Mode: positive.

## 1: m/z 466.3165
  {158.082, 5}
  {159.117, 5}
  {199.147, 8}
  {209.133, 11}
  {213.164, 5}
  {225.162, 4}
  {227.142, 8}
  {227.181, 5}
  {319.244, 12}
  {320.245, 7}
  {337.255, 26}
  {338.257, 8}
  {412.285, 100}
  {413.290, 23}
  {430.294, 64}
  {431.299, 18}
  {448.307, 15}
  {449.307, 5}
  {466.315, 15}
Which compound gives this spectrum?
[M+H]+ of glycocholic acid (C26H43NO6); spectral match. CC(CCC(=O)NCC(=O)O)C1CCC2C3C(O)CC4CC(O)CCC4(C)C3CC(O)C12C. Eluted at 4.4 min.

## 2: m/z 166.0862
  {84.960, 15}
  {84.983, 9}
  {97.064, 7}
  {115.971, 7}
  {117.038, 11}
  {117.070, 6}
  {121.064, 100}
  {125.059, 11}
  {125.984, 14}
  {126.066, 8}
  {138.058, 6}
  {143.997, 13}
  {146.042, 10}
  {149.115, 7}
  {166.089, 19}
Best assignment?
Composition C9H12NO2+; not identified further. Eluted at 2.3 min.

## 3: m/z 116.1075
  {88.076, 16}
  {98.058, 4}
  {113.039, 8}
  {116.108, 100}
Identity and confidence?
Composition C6H14NO+; not identified further. Eluted at 2.7 min.

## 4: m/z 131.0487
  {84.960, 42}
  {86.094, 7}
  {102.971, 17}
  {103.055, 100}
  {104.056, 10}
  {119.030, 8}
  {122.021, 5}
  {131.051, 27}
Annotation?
Composition C9H7O+; not identified further. Eluted at 1.1 min.
Candidates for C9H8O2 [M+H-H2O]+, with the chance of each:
- Cinnamic acid, O=C(O)C=Cc1ccccc1: 30%
- something else: 70%

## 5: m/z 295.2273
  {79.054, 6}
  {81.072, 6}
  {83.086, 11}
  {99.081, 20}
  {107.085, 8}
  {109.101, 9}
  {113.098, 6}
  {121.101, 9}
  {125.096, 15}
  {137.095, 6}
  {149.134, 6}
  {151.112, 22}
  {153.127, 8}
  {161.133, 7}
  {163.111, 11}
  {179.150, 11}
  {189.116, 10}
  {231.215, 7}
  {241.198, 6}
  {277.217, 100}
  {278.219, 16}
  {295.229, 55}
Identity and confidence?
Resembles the [M+H]+ spectrum of FA 18:2;O (m/z 297.2424); the precursor differs by -H2. Ion C18H31O3+, neutral C18H30O3. The link is tentative. Eluted at 4.3 min.

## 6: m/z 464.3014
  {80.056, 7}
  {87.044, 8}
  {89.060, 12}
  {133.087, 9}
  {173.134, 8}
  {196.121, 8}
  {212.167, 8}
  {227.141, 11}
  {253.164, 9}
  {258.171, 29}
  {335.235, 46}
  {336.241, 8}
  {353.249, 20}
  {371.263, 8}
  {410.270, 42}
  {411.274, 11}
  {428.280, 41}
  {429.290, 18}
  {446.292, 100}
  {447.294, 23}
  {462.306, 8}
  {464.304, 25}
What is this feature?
Ion C26H42NO6+, likely [M+H]+ of C26H41NO6; structure open. Likely class: Steroids and steroid derivatives. Eluted at 4.1 min.
Candidates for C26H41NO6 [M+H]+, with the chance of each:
- 7-oxo-glycodeoxycholate, CC(CCC(=O)NCC(=O)O)C1CCC2C3C(=O)CC4CC(O)CCC4(C)C3CC(O)C12C: 44%
- something else: 56%

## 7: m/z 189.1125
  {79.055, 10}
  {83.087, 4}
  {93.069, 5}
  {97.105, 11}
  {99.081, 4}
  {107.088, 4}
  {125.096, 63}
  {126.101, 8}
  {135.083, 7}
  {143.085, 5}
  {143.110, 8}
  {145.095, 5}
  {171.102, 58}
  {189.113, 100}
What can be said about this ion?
Putatively Azelaic acid (C9H16O4, [M+H]+): O=C(O)CCCCCCCC(=O)O Lipid shorthand: FA 9:1;O2. Eluted at 3.3 min.

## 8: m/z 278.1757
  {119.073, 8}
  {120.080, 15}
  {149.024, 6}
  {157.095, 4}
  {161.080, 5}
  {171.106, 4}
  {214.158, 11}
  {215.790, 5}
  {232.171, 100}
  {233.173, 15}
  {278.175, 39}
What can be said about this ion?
Ion C16H24NO3+, likely [M+H]+ of C16H23NO3; structure open. Likely class: Carboxylic acids and derivatives. Eluted at 3.6 min.
Candidates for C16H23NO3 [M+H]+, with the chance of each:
- CCCCCC(=O)CNC(Cc1ccccc1)C(=O)O (in silico): 18%
- something else: 82%

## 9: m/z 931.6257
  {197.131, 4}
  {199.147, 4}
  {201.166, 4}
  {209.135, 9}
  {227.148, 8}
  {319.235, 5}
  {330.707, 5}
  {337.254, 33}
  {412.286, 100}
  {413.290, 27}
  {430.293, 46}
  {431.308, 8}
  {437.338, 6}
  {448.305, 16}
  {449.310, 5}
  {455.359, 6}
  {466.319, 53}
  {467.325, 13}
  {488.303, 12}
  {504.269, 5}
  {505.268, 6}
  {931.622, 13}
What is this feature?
Composition C52H87N2O12+; not identified further. Eluted at 4.4 min.

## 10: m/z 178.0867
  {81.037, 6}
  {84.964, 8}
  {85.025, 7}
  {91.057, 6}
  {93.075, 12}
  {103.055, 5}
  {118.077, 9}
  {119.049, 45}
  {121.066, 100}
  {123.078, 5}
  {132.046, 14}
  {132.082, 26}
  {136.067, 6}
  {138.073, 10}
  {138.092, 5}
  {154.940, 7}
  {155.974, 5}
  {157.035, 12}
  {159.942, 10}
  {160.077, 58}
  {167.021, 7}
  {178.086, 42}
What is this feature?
Ion C10H12NO2+, likely [M+H]+ of C10H11NO2; structure open. Eluted at 2.5 min.

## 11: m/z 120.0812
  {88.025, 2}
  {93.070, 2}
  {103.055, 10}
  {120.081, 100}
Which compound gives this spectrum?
Composition C8H10N+; not identified further. Eluted at 1.0 min.

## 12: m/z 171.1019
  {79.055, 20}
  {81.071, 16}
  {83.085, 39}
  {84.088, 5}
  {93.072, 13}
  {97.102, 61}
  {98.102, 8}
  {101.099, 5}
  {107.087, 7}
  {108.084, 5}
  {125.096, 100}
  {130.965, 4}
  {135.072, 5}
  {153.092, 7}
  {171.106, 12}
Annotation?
Composition C9H15O3+; not identified further. Eluted at 3.3 min.
Candidates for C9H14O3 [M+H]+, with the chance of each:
- 3-butyl-3-methyloxolane-2,5-dione, CCCCC1(C)CC(=O)OC1=O: 6%
- 4-butyloxane-2,6-dione, CCCCC1CC(=O)OC(=O)C1: 4%
- something else: 90%

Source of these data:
Species: Homo sapiens
Mass spectrometer: maXis
Study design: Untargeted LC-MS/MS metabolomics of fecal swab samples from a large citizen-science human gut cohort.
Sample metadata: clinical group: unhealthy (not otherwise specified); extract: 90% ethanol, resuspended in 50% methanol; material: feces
Data set: AmericanGut3K dataset
Repository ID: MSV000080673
